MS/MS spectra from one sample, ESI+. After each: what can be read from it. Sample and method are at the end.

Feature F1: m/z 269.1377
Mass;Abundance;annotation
67.0543;0.13;C5H7+
79.0542;0.11;C6H7+
81.0699;0.24;C6H9+
93.0700;0.23;C7H9+
95.0856;0.24;C7H11+
97.0648;0.11;C6H9O+
105.0699;0.15;C8H9+
107.0856;0.18;C8H11+
109.1009;0.11;C8H13+
111.0441;0.14;C6H7O2+
121.0648;0.12;C8H9O+
121.1009;0.14;
123.0803;0.15;C8H11O+
131.0855;0.16;C10H11+
133.1009;0.16;C10H13+
135.0805;0.11;C9H11O+
149.0963;0.13;C10H13O+
159.1169;0.15;C12H15+
173.1326;0.12;C13H17+ (loss of CH4O5)
177.0910;0.17;C11H13O2+ (loss of C3H8O3)
177.1271;0.12;C12H17O+ (loss of C2H4O4)
187.1116;0.11;C13H15O+ (loss of CH6O4)
191.1067;0.15;C12H15O2+ (loss of C2H6O3)
209.1168;0.12;C12H17O3+ (loss of C2H4O2)
233.1176;0.13;C14H17O3+ (loss of 2 H2O)
237.1123;0.15;C13H17O4+ (loss of CH4O)
251.1272;0.47;C14H19O4+ (loss of H2O)
269.1360;1.00;C14H21O5+ precursor
ID: The ion is C14H21O5+. May be an in-source fragment. Retention time: 177 s.

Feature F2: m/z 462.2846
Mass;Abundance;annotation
76.0392;0.31;C2H6NO2+
93.0700;0.18;C7H9+
95.0855;0.17;C7H11+
105.0699;0.15;C8H9+
107.0855;0.19;C8H11+
119.0854;0.15;C9H11+
126.0218;0.39;
145.1012;0.17;C11H13+
157.1013;0.18;C12H13+
158.0811;0.22;C7H12NO3+
159.1167;0.18;C12H15+
183.1165;0.15;C14H15+
195.1166;0.16;C15H15+
197.1323;0.17;C15H17+
199.1478;0.18;C15H19+
209.1324;0.34;C16H17+
227.1433;0.18;C16H19O+
305.2263;0.32;C23H29+
319.2422;0.15;C24H31+
323.2371;0.34;C23H31O+
333.2213;0.64;C24H29O+
337.2526;0.28;C24H33O+
351.2317;1.00;C24H31O2+
369.2424;0.57;C24H33O3+ (loss of C2H7NO3)
387.2528;0.16;C24H35O4+ (loss of C2H5NO2)
408.2532;0.15;C26H34NO3+ (loss of 3 H2O)
426.2644;0.24;C26H36NO4+ (loss of 2 H2O)
444.2749;0.18;C26H38NO5+ (loss of H2O)
ID: Likely formula C26H39NO6 ([M+H]+, ion C26H40NO6+). Class: Steroids and steroid derivatives. Retention time: 177 s.
Chance of each structure for C26H39NO6 [M+H]+: CC(CCC(=O)NCC(=O)O)C1CCC2C3C(=O)CC4CC(O)CCC4(C)C3CC(=O)C12C (in silico) 19%; something else 81%

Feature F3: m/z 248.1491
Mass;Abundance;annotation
55.0180;0.04;C3H3O+
55.0545;0.01;
79.0541;0.02;
83.0854;0.04;
91.0543;0.05;C7H7+
93.0700;0.19;C7H9+
95.0855;0.02;
100.1122;0.03;
111.0804;0.13;C7H11O+
115.0389;0.03;
121.0647;0.09;C8H9O+
130.0862;0.04;
139.0752;0.82;C8H11O2+
149.0597;0.02;
153.0912;0.04;C9H13O2+ (loss of C2H9NO3)
157.0861;0.02;
167.0703;1.00;C9H11O3+ (loss of C2H11NO2)
171.1014;0.07;C9H15O3+ (loss of C2H7NO2)
185.0808;0.05;C9H13O4+ (loss of C2H9NO)
188.0541;0.04;
199.0963;0.28;C10H15O4+ (loss of CH7NO)
203.0453;0.02;
205.0613;0.03;
206.0642;0.11;
216.0851;0.02;
221.0557;0.05;
233.0925;0.06;
234.0955;0.59;
ID: Likely formula C11H18O5 ([M+NH4]+, ion C11H22NO5+). Retention time: 177 s.

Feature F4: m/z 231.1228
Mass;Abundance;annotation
55.0181;0.07;C3H3O+
55.0545;0.04;
67.0543;0.04;
69.0700;0.04;
71.0492;0.04;
79.0541;0.05;C6H7+
81.0699;0.05;C6H9+
83.0855;0.06;C6H11+
91.0543;0.04;
93.0700;0.28;C7H9+
95.0855;0.04;C7H11+
97.0648;0.05;C6H9O+
111.0804;0.20;C7H11O+
120.0444;0.04;
121.0646;0.13;C8H9O+
135.1167;0.04;
139.0753;1.00;C8H11O2+ (loss of C3H8O3)
147.0553;0.04;
153.0911;0.06;C9H13O2+ (loss of C2H6O3)
157.0861;0.04;
167.0703;0.77;C9H11O3+ (loss of C2H8O2)
171.1015;0.05;C9H15O3+ (loss of C2H4O2)
175.0501;0.16;
185.0811;0.05;C9H13O4+ (loss of C2H6O)
199.0962;0.05;C10H15O4+ (loss of CH4O)
203.0450;0.23;
213.1671;0.04;
221.0559;0.83;
ID: Likely formula C11H18O5 ([M+H]+, ion C11H19O5+). Retention time: 177 s.
Chance of each structure for C11H18O5 [M+H]+: dimethyl 4-oxononanedioate, COC(=O)CCCCC(=O)CCC(=O)OC 33%; dimethyl (2R,5R)-2,5-dimethyl-4-oxoheptanedioate, COC(=O)CC(C)C(=O)CC(C)C(=O)OC 5%; something else 62%

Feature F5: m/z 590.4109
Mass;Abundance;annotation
55.0544;0.01;
57.0337;0.03;
59.0494;0.55;C3H7O+
67.9048;0.03;
73.0284;0.07;C3H5O2+
73.0648;0.07;C4H9O+
85.0646;0.02;
87.0441;0.20;C4H7O2+
87.0805;0.03;
89.0597;1.00;C4H9O2+
101.0598;0.09;C5H9O2+
103.0754;0.34;C5H11O2+
107.0705;0.03;
115.0756;0.01;
117.0546;0.11;C5H9O3+
117.0910;0.05;C6H13O2+
129.0907;0.03;
130.0865;0.02;
131.0701;0.04;C6H11O3+
131.1071;0.02;
133.0858;0.46;C6H13O3+
147.1016;0.21;C7H15O3+
161.1172;0.04;C8H17O3+
175.0962;0.01;
177.1123;0.06;C8H17O4+
191.1274;0.08;C9H19O4+
205.1438;0.03;
235.1544;0.01;
ID: Likely formula C27H56O12 ([M+NH4]+, ion C27H60NO12+). Class: Organooxygen compounds. Retention time: 178 s.

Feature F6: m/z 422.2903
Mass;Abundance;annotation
81.0698;0.09;C6H9+
93.0700;0.10;C7H9+
95.0856;0.09;C7H11+
100.0758;0.15;
105.0700;0.09;C8H9+
107.0856;0.10;C8H11+
119.0857;0.07;C9H11+
143.0856;0.07;C11H11+
145.1014;0.08;C11H13+
157.1012;0.10;C12H13+
159.1170;0.07;C12H15+
169.1011;0.15;C13H13+
183.1170;0.08;C14H15+
197.1325;0.09;C15H17+
209.1329;0.13;C16H17+
211.1483;0.10;C16H19+
243.1377;0.07;
305.2255;0.07;C23H29+
315.2113;0.08;
323.2361;0.13;C23H31O+ (loss of CH9NO4)
333.2216;0.37;C24H29O+ (loss of H11NO4)
350.2193;0.09;
351.2321;1.00;C24H31O2+ (loss of H9NO3)
368.2655;0.15;
369.2427;0.40;C24H33O3+ (loss of 2 H2O + NH3)
386.2767;0.15;
387.2537;0.16;C24H35O4+ (loss of H2O + NH3)
405.2650;0.10;C24H37O5+ (loss of NH3)
ID: The ion is C24H40NO5+. Class: Steroids and steroid derivatives. Retention time: 178 s.

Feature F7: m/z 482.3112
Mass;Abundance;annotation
76.0393;0.38;C2H6NO2+
81.0699;0.11;C6H9+
95.0857;0.11;C7H11+
107.0856;0.11;C8H11+
126.0220;0.10;
143.0855;0.10;C11H11+
145.1016;0.10;C11H13+
157.1013;0.12;C12H13+
158.0811;0.21;C7H12NO3+
159.1170;0.11;C12H15+
169.1011;0.10;C13H13+
183.1165;0.11;C14H15+
185.1322;0.11;C14H17+
197.1322;0.14;C15H17+
199.1481;0.15;C15H19+
209.1326;0.21;C16H17+
225.1636;0.10;C17H21+
227.1434;0.23;C16H19O+
235.1481;0.13;C18H19+
253.1586;0.15;C18H21O+
253.1952;0.13;C19H25+
255.2105;0.17;C19H27+
293.2262;0.10;
317.2267;0.29;C24H29+
335.2371;1.00;C24H31O+
353.2478;0.21;C24H33O2+
410.2691;0.54;C26H36NO3+ (loss of H8O4)
428.2796;0.55;C26H38NO4+ (loss of 3 H2O)
ID: Likely formula C26H43NO7 ([M+H]+, ion C26H44NO7+). Class: Steroids and steroid derivatives. Retention time: 179 s.

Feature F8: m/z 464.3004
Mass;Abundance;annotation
76.0393;0.28;C2H6NO2+
81.0698;0.12;
95.0855;0.15;C7H11+
105.0700;0.14;C8H9+
107.0856;0.10;C8H11+
109.1010;0.10;C8H13+
126.0219;0.11;
145.1013;0.11;
157.1015;0.13;C12H13+
158.0815;0.13;C7H12NO3+
159.1172;0.15;C12H15+
183.1170;0.11;C14H15+
197.1321;0.17;C15H17+
199.1485;0.12;C15H19+
209.1324;0.19;
211.1484;0.10;C16H19+
227.1437;0.17;C16H19O+
235.1476;0.14;
243.1372;0.13;C16H19O2+
253.1584;0.12;C18H21O+
307.2416;0.20;C23H31+
317.2268;0.37;C24H29+
335.2370;1.00;C24H31O+
353.2480;0.60;C24H33O2+
371.2568;0.14;C24H35O3+ (loss of C2H7NO3)
410.2685;0.33;C26H36NO3+ (loss of 3 H2O)
428.2800;0.40;C26H38NO4+ (loss of 2 H2O)
446.2896;0.27;C26H40NO5+ (loss of H2O)
ID: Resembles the [M+H]+ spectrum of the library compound (CC(CCC(=O)OCCN)C1CCC2C3C(O)CC4CC(O)CCC4(C)C3CC(=O)C12C, m/z 450.3214); the precursor differs by +O -H2. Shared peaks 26, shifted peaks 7. Likely C26H41NO6, observed as [M+H]+. The formula is firmer than the structure. Retention time: 182 s.

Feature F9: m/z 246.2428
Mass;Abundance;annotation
55.0545;0.06;C4H7+
57.0701;0.03;C4H9+
58.0654;0.23;C3H8N+
62.0603;0.14;C2H8NO+
69.0700;0.10;C5H9+
70.0652;0.04;C4H8N+
81.0698;0.03;C6H9+
83.0855;0.06;C6H11+
84.0807;0.02;C5H10N+
88.0758;0.03;C4H10NO+
95.0856;0.03;C7H11+
97.1015;0.06;C7H13+
109.1012;0.03;C8H13+
111.1168;0.02;C8H15+
119.0857;0.02;
133.1014;0.03;
136.0839;0.02;
147.1168;0.04;
151.1119;0.03;
154.0945;0.03;
165.1276;0.04;
179.1068;0.04;
182.0895;0.06;
193.1222;0.11;
211.1328;0.08;
228.2325;0.11;C14H30NO+ (loss of H2O)
229.1436;0.06;
246.2429;1.00;C14H32NO2+ precursor
ID: Likely formula C14H31NO2 ([M+H]+, ion C14H32NO2+). Retention time: 183 s.
Chance of each structure for C14H31NO2 [M+H]+: 2-hydroxy-N,N-dimethyldodecan-1-amine oxide, CCCCCCCCCCC(O)C[N+](C)(C)[O-] 11%; something else 89%

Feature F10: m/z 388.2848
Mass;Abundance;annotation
81.0699;0.09;C6H9+
93.0702;0.11;C7H9+
95.0857;0.11;C7H11+
100.0758;0.19;C5H10NO+
114.1277;0.12;C7H16N+
119.0856;0.07;C9H11+
143.0858;0.08;C11H11+
157.1015;0.14;C12H13+
169.1011;0.09;C13H13+
183.1171;0.12;C14H15+
185.1326;0.07;C14H17+
197.1323;0.09;C15H17+
199.1483;0.14;C15H19+
209.1326;0.20;C16H17+
211.1488;0.08;C16H19+
223.1484;0.07;
225.1637;0.08;C17H21+
227.1435;0.27;C16H19O+
235.1483;0.18;
253.1588;0.17;
317.2270;0.35;C24H29+ (loss of H9NO3)
334.2237;0.07;
335.2374;1.00;C24H31O+ (loss of 2 H2O + NH3)
352.2338;0.15;
352.2644;0.19;C24H34NO+ (loss of 2 H2O)
353.2479;0.38;C24H33O2+ (loss of H2O + NH3)
370.2791;0.22;
371.2586;0.09;C24H35O3+ (loss of NH3)
ID: The ion is C24H38NO3+. Class: Steroids and steroid derivatives. Retention time: 183 s.

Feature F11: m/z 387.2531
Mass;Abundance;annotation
81.0699;0.14;C6H9+
93.0700;0.14;C7H9+
95.0856;0.17;C7H11+
105.0699;0.14;C8H9+
107.0856;0.12;C8H11+
119.0855;0.12;C9H11+
121.1012;0.09;
143.0856;0.12;C11H11+
145.1013;0.13;C11H13+
155.0855;0.10;C12H11+
157.1012;0.13;C12H13+
159.1170;0.11;C12H15+
169.1010;0.14;C13H13+
183.1167;0.17;C14H15+
195.1168;0.12;C15H15+
197.1324;0.11;C15H17+
209.1323;0.18;C16H17+
223.1484;0.11;C17H19+
225.1280;0.12;C16H17O+
243.1381;0.36;C16H19O2+
251.1792;0.10;C19H23+
269.1537;0.21;C18H21O2+
309.1848;0.09;C21H25O2+ (loss of C3H10O2)
323.2373;0.10;C23H31O+ (loss of CH2O2 + H2O)
333.2215;0.30;C24H29O+ (loss of 3 H2O)
351.2323;1.00;C24H31O2+ (loss of 2 H2O)
369.2422;0.53;C24H33O3+ (loss of H2O)
387.2529;0.44;C24H35O4+ precursor
ID: The ion is C24H35O4+. Class: Steroids and steroid derivatives. Retention time: 184 s.

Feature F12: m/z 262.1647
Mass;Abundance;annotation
55.0180;0.06;C3H3O+
55.0544;0.03;
67.0543;0.04;C5H7+
69.0700;0.04;C5H9+
79.0543;0.05;C6H7+
81.0699;0.05;C6H9+
91.0545;0.04;
93.0699;0.16;C7H9+
95.0854;0.04;
107.0854;0.19;C8H11+
109.1010;0.05;C8H13+
111.0439;0.03;
111.0801;0.04;C7H11O+
117.0699;0.03;
119.0854;0.03;
125.0960;0.22;C8H13O+
135.0803;0.30;C9H11O+
139.0753;0.07;C8H11O2+
153.0910;0.83;C9H13O2+
163.0755;0.04;
167.1068;0.12;C10H15O2+ (loss of C2H9NO3)
171.1014;0.04;C9H15O3+ (loss of C3H9NO2)
181.0858;1.00;C10H13O3+ (loss of C2H11NO2)
185.1173;0.05;C10H17O3+ (loss of C2H7NO2)
199.0963;0.47;C10H15O4+ (loss of C2H9NO)
213.1121;0.43;C11H17O4+ (loss of CH7NO)
233.0926;0.03;
234.0954;0.14;
ID: Likely formula C12H20O5 ([M+NH4]+, ion C12H24NO5+). Retention time: 184 s.
Chance of each structure for C12H20O5 [M+NH4]+: dimethyl 4-oxodecanedioate, COC(=O)CCCCCC(=O)CCC(=O)OC 42%; dimethyl 5-oxodecanedioate, COC(=O)CCCCC(=O)CCCC(=O)OC 4%; something else 54%

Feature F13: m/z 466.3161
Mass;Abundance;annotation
76.0392;0.41;C2H6NO2+
81.0698;0.10;C6H9+
93.0699;0.12;C7H9+
95.0855;0.12;C7H11+
105.0699;0.11;C8H9+
107.0854;0.16;C8H11+
109.1010;0.08;C8H13+
119.0853;0.11;C9H11+
133.1010;0.09;C10H13+
145.1010;0.11;C11H13+
147.1168;0.09;C11H15+
157.1010;0.13;C12H13+
158.0811;0.22;C7H12NO3+ from *C(C)CCC(=O)NCC(=O)O
159.1168;0.14;C12H15+
171.1166;0.09;C13H15+
183.1163;0.11;C14H15+
185.1320;0.09;C14H17+
199.1479;0.16;C15H19+
209.1322;0.30;C16H17+
211.1481;0.13;C16H19+
213.1637;0.20;C16H21+
225.1641;0.09;C17H21+
227.1432;0.21;C16H19O+
227.1788;0.13;C17H23+
319.2420;0.43;C24H31+
337.2524;0.79;C24H33O+
412.2842;1.00;C26H38NO3+ (loss of 3 H2O)
430.2951;0.12;C26H40NO4+ (loss of 2 H2O)
ID: Level 2: glycocholic acid | C26H43NO6 | [M+H]+ | CC(CCC(=O)NCC(=O)O)C1CCC2C3C(O)CC4CC(O)CCC4(C)C3CC(O)C12C. Class: Steroids and steroid derivatives. Retention time: 186 s.

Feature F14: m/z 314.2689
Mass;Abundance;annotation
55.0538;0.07;C4H7+
57.0694;0.11;C4H9+
58.0646;0.02;C3H8N+
67.0535;0.10;C5H7+
69.0691;0.09;C5H9+
79.0533;0.04;C6H7+
81.0689;0.13;C6H9+
83.0854;0.03;C6H11+
93.0699;0.07;C7H9+
95.0855;0.12;C7H11+
97.0647;0.02;C6H9O+
97.1012;0.04;C7H13+
107.0854;0.04;C8H11+
109.1010;0.06;C8H13+
114.1276;0.09;C7H16N+
119.0856;0.02;C9H11+
121.1010;0.06;
123.1166;0.03;C9H15+
127.1116;0.06;C8H15O+
135.1167;0.03;C10H15+
139.1112;0.03;C9H15O+
141.1268;0.03;C9H17O+
184.1326;0.03;C10H18NO2+
251.2366;0.03;C17H31O+ (loss of CH5NO2)
278.2475;0.17;C18H32NO+ (loss of 2 H2O)
279.2317;0.04;C18H31O2+ (loss of H2O + NH3)
296.2581;0.55;C18H34NO2+ (loss of H2O)
314.2688;1.00;C18H36NO3+ precursor
ID: The ion is C18H36NO3+. Retention time: 186 s.

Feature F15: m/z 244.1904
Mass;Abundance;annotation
55.0545;0.09;C4H7+
57.0701;0.10;C4H9+
58.0653;0.04;C3H8N+
67.0542;0.05;C5H7+
69.0699;0.08;C5H9+
71.0855;0.03;
79.0541;0.03;
81.0698;0.13;C6H9+
83.0854;0.12;C6H11+
93.0698;0.06;C7H9+
95.0855;0.11;C7H11+
97.0648;0.04;C6H9O+
97.1011;0.08;C7H13+
107.0854;0.08;C8H11+
109.1010;0.04;
111.0803;0.04;
114.0913;0.03;
121.1009;0.07;
163.1480;0.17;C12H19+ (loss of CH7NO3)
173.1321;0.04;C13H17+ (loss of H9NO3)
180.1744;0.25;C12H22N+ (loss of CH2O2 + H2O)
181.1584;0.07;C12H21O+ (loss of CH5NO2)
183.1740;0.17;C12H23O+ (loss of CH3NO2)
198.1848;0.07;C12H24NO+ (loss of CH2O2)
208.1693;0.05;C13H22NO+ (loss of 2 H2O)
209.1534;0.05;C13H21O2+ (loss of H2O + NH3)
226.1801;1.00;C13H24NO2+ (loss of H2O)
227.1640;0.04;
ID: Likely formula C13H25NO3 ([M+H]+, ion C13H26NO3+). Class: Fatty Acyls. Retention time: 188 s.
Chance of each structure for C13H25NO3 [M+H]+: 13-amino-13-oxotridecanoic acid, NC(=O)CCCCCCCCCCCC(=O)O (in silico) 21%; something else 79%

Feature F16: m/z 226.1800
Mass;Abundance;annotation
55.0544;0.21;C4H7+
57.0701;0.14;C4H9+
67.0542;0.16;C5H7+
69.0699;0.22;C5H9+
71.0855;0.07;C5H11+
79.0541;0.12;C6H7+
81.0698;0.33;C6H9+
83.0854;0.37;C6H11+
93.0698;0.16;C7H9+
95.0855;0.30;C7H11+
97.0648;0.09;C6H9O+
97.1012;0.23;C7H13+
100.0757;0.09;C5H10NO+
107.0854;0.21;C8H11+
109.1009;0.07;C8H13+
111.0803;0.10;C7H11O+
114.0911;0.06;C6H12NO+
121.1009;0.17;
124.1119;0.09;C8H14N+
125.0959;0.06;C8H13O+
138.1274;0.06;C9H16N+ (loss of C4H8O2)
163.1480;0.32;C12H19+ (loss of CH5NO2)
173.1323;0.08;
180.1744;0.64;C12H22N+ (loss of CH2O2)
181.1585;0.15;C12H21O+ (loss of CH3NO)
198.1851;0.15;
208.1692;0.06;
226.1800;1.00;C13H24NO2+ precursor
ID: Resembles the [M+H-H2O]+ spectrum of FA 13:1;O2 (m/z 227.1642); the precursor differs by +HN -O. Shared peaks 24, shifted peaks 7. Ion formula C13H24NO2+. Reads as O replaced by NH (such as acid to amide). The scaffold is a hypothesis. Co-elutes with F15, which gives this ion as a fragment: possibly formed in the source. Retention time: 188 s.

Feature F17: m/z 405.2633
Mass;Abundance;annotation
81.0696;0.19;C6H9+
93.0698;0.18;C7H9+
95.0854;0.23;C7H11+
101.0597;0.12;C5H9O2+
105.0698;0.19;C8H9+
107.0854;0.23;C8H11+
119.0854;0.19;C9H11+
121.1009;0.14;
131.0851;0.15;C10H11+
133.1008;0.17;C10H13+
145.1011;0.23;C11H13+
147.1164;0.11;C11H15+
157.1008;0.20;C12H13+
159.1164;0.14;C12H15+
183.1163;0.11;C14H15+
185.1319;0.15;C14H17+
195.1163;0.13;C15H15+
209.1325;0.22;C16H17+
223.1481;0.15;
227.1425;0.12;C16H19O+
305.2263;0.12;C23H29+
315.2105;0.12;C24H27+ (loss of H10O5)
323.2372;0.12;C23H31O+ (loss of CH6O4)
333.2210;0.37;C24H29O+ (loss of H8O4)
351.2314;1.00;C24H31O2+ (loss of 3 H2O)
369.2422;0.83;C24H33O3+ (loss of 2 H2O)
387.2518;0.47;C24H35O4+ (loss of H2O)
405.2675;0.33;C24H37O5+ precursor
ID: Likely formula C24H36O5 ([M+H]+, ion C24H37O5+). Class: Steroids and steroid derivatives. Retention time: 189 s.
Chance of each structure for C24H36O5 [M+H]+: 12alpha-hydroxy-3,7-diketocholanic acid, CC(CCC(=O)O)C1CCC2C3C(=O)CC4CC(=O)CCC4(C)C3CC(O)C12C 15%; 3alpha,12alpha-Dihydroxy-6-oxo-5beta-chol-7-en-24-oic Acid, CC(CCC(=O)O)C1CCC2C3=CC(=O)C4CC(O)CCC4(C)C3CC(O)C21C 9%; 6,7-diketolithocholic acid, CC(CCC(=O)O)C1CCC2C3C(=O)C(=O)C4CC(O)CCC4(C)C3CCC12C 4%; 3alpha-Hydroxy-1,7-dioxo-5beta-cholan-24-oic Acid, CC(CCC(=O)O)C1CCC2C3C(=O)CC4CC(O)CC(=O)C4(C)C3CCC12C 4%; 2beta,3beta-Dihydroxy-6-oxo-5alpha-chol-7-en-24-oic acid, CC(CCC(=O)O)C1CCC2C3=CC(=O)C4CC(O)C(O)CC4(C)C3CCC21C 3%; something else 65%

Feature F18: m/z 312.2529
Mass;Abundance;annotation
55.0532;0.04;
57.0688;0.14;
57.0720;0.06;
67.0528;0.14;
67.0569;0.04;
69.0684;0.05;
71.0840;0.03;
79.0525;0.07;
81.0682;0.14;
83.0839;0.04;
91.0526;0.07;
93.0683;0.11;
95.0839;0.19;
105.0681;0.05;
107.0837;0.06;
109.0993;0.11;
119.0836;0.08;
121.0993;0.05;
127.1113;0.08;C8H15O+
128.1413;0.03;
133.0992;0.05;
137.0957;0.05;C9H13O+
141.1270;0.05;C9H17O+
248.2368;0.08;C17H30N+ (loss of CH2O2 + H2O)
266.2472;0.10;C17H32NO+ (loss of CH2O2)
276.2316;0.25;C18H30NO+ (loss of 2 H2O)
294.2424;1.00;C18H32NO2+ (loss of H2O)
312.2531;0.96;C18H34NO3+ precursor
ID: The ion is C18H34NO3+. This ion alone may not settle the call. Retention time: 189 s.

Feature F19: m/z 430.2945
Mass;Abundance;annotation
76.0392;0.51;C2H6NO2+
81.0698;0.15;C6H9+
93.0699;0.10;C7H9+
95.0854;0.15;C7H11+
105.0697;0.16;C8H9+
107.0854;0.17;C8H11+
109.1009;0.11;C8H13+
119.0853;0.12;C9H11+
121.1008;0.10;
133.1009;0.10;C10H13+
145.1009;0.13;C11H13+
147.1168;0.11;C11H15+
157.1011;0.16;C12H13+
158.0811;0.32;C7H12NO3+
159.1166;0.18;C12H15+
171.1162;0.10;C13H15+
185.1322;0.13;C14H17+
199.1477;0.24;C15H19+
209.1323;0.39;C16H17+
211.1479;0.14;C16H19+
213.1635;0.26;C16H21+
225.1634;0.11;C17H21+
227.1430;0.24;C16H19O+
227.1787;0.14;C17H23+
319.2416;0.52;C24H31+
337.2523;0.87;C24H33O+ (loss of C2H7NO3)
412.2840;1.00;C26H38NO3+ (loss of H2O)
430.2934;0.73;C26H40NO4+ precursor
ID: The ion is C26H40NO4+. Class: Steroids and steroid derivatives. May be an in-source fragment. Retention time: 189 s.

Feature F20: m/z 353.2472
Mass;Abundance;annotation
81.0697;0.11;C6H9+
83.0853;0.09;C6H11+
93.0698;0.09;C7H9+
95.0854;0.16;C7H11+
143.0854;0.32;C11H11+
145.1010;0.18;C11H13+
157.1011;0.19;C12H13+
169.1010;0.15;C13H13+
170.1088;0.09;C13H14+•
171.1164;0.11;C13H15+
183.1165;0.15;C14H15+
185.1322;0.09;C14H17+
196.1244;0.10;C15H16+•
197.1320;0.13;C15H17+
199.1476;0.09;C15H19+
209.1323;0.16;C16H17+
211.1479;0.10;C16H19+
225.1636;0.17;C17H21+
227.1427;0.11;C16H19O+
235.1478;0.38;C18H19+
245.1532;0.23;C16H21O2+
253.1582;0.34;C18H21O+
271.1686;0.47;C18H23O2+ (loss of C6H10)
285.1841;0.15;C19H25O2+ (loss of C5H8)
297.1845;0.23;C20H25O2+ (loss of C4H8)
317.2264;0.29;C24H29+ (loss of 2 H2O)
335.2365;0.42;C24H31O+ (loss of H2O)
353.2462;1.00;C24H33O2+ precursor
ID: The ion is C24H33O2+. Class: Steroids and steroid derivatives. Retention time: 189 s.

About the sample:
Source given for the study: community of bacterial strains
MS platform: Q Exactive Plus
Medium: marine broth
Setting: sponge inner cup
Extract: ethyl acetate
Material: bacterial culture ethyl acetate extract
Method: Q Exactive Plus, C18, positive mode
Study: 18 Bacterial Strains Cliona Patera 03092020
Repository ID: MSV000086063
